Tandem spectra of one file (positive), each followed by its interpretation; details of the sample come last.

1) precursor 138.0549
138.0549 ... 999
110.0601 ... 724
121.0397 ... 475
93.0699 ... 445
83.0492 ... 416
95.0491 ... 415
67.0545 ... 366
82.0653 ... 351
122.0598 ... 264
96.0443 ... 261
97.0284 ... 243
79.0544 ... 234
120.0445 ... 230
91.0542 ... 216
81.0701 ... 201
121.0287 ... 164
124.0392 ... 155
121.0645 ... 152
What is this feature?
Composition C7H8NO2+; not identified further. Confidence 0.98. Retention time: 1.4 min.
Annotated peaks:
  138.0549 precursor
  124.0392 C6H6NO2+ (loss of CH2)
  121.0287 C7H5O2+ (loss of NH3)
  120.0445 C7H6NO+ (loss of H2O)
  110.0601 C6H8NO+ (loss of CO)
  97.0284 C5H5O2+ (loss of C2H3N)
  96.0443 C5H6NO+ (loss of C2H2O)
  95.0491 C6H7O+ (loss of HNCO)
  83.0492 C5H7O+ (loss of C2HNO)
  82.0653 C5H8N+ (loss of C2O2)
  79.0544 C6H7+ (loss of CHNO2)
  67.0545 C5H7+ (loss of C2HNO2)

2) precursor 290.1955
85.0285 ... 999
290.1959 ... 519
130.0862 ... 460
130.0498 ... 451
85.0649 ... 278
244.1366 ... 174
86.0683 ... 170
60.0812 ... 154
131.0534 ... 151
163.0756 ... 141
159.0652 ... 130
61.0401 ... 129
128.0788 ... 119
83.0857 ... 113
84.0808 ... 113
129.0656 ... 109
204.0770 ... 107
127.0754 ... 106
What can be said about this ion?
Fragments are those of a acylcarnitine. Mass fits CAR 7:0;O, C14H27NO5, as [M+H]+. Retention time: 1.4 min.
Annotated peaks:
  290.1959 precursor
  159.0652 C7H11O4+ (loss of C7H17NO)
  130.0862 C6H12NO2+ (loss of C8H16O3)
  130.0498 C5H8NO3+ (loss of C9H20O2)
  127.0754 C7H11O2+ (loss of C7H17NO3)
  85.0649 C5H9O+
  85.0285 C4H5O2+
  84.0808 C5H10N+
  83.0857 C6H11+
  60.0812 C3H10N+

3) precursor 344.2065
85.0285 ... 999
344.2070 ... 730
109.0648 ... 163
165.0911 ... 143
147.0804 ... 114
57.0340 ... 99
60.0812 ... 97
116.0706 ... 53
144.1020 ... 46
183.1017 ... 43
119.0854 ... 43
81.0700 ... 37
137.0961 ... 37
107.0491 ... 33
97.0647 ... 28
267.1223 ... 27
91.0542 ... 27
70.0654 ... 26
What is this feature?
CAR 10:2;O2, C17H29NO6, [M+H]+; acylcarnitine by its class-specific fragments. Retention time: 1.4 min.
Annotated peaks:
  344.2070 precursor
  183.1017 C10H15O3+ (loss of C7H15NO3)
  165.0911 C10H13O2+ (loss of C7H17NO4)
  147.0804 C10H11O+ (loss of C7H19NO5)
  144.1020 C7H14NO2+
  119.0854 C9H11+
  116.0706 C5H10NO2+
  109.0648 C7H9O+
  85.0285 C4H5O2+
  60.0812 C3H10N+
  57.0340 C3H5O+

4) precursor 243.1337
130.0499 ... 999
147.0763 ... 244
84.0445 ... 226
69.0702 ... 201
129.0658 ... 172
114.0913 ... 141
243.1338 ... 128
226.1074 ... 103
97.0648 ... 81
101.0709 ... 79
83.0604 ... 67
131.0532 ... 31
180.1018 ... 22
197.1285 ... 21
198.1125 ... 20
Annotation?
C11H19N2O4+; most likely C11H18N2O4 as [M+H]+. No structure assigned. Class: Carboxylic acids and derivatives. Confidence 0.74. Retention time: 1.5 min.
Annotated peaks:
  243.1338 precursor
  226.1074 C11H16NO4+ (loss of NH3)
  147.0763 C5H11N2O3+ (loss of C6H8O)
  130.0499 C5H8NO3+ (loss of C6H11NO)
  129.0658 C5H9N2O2+ (loss of C6H10O2)
  114.0913 C6H12NO+ (loss of C5H7NO3)
  101.0709 C4H9N2O+ (loss of C7H10O3)
  97.0648 C6H9O+ (loss of C5H10N2O3)
  84.0445 C4H6NO+ (loss of C7H13NO3)
  83.0604 C4H7N2+ (loss of C7H12O4)
  69.0702 C5H9+ (loss of C6H10N2O4)

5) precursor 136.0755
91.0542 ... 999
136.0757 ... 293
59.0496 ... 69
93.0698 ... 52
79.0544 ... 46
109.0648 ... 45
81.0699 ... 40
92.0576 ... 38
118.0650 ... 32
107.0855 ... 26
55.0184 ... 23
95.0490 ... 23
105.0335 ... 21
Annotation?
Composition C8H10NO+; not identified further. Confidence 1.00. Retention time: 1.5 min.
Annotated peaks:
  136.0757 precursor
  109.0648 C7H9O+ (loss of HCN)
  93.0698 C7H9+ (loss of HNCO)
  91.0542 C7H7+ (loss of CH3NO)
  79.0544 C6H7+ (loss of C2H3NO)
  59.0496 C3H7O+ (loss of C5H3N)

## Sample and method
Species: Homo sapiens
MS platform: Q Exactive
Study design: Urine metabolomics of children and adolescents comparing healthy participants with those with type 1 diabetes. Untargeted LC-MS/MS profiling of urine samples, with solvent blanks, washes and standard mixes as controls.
Preparation in this study: Urine analyzed by C18 reversed-phase UHPLC on a Q Exactive mass spectrometer in positive ionization mode.
Sample metadata: method: C18 RP-UHPLC positive mode, Q Exactive; clinical group: type 1 diabetes; material: urine
Title: SEED Grants - - Urine
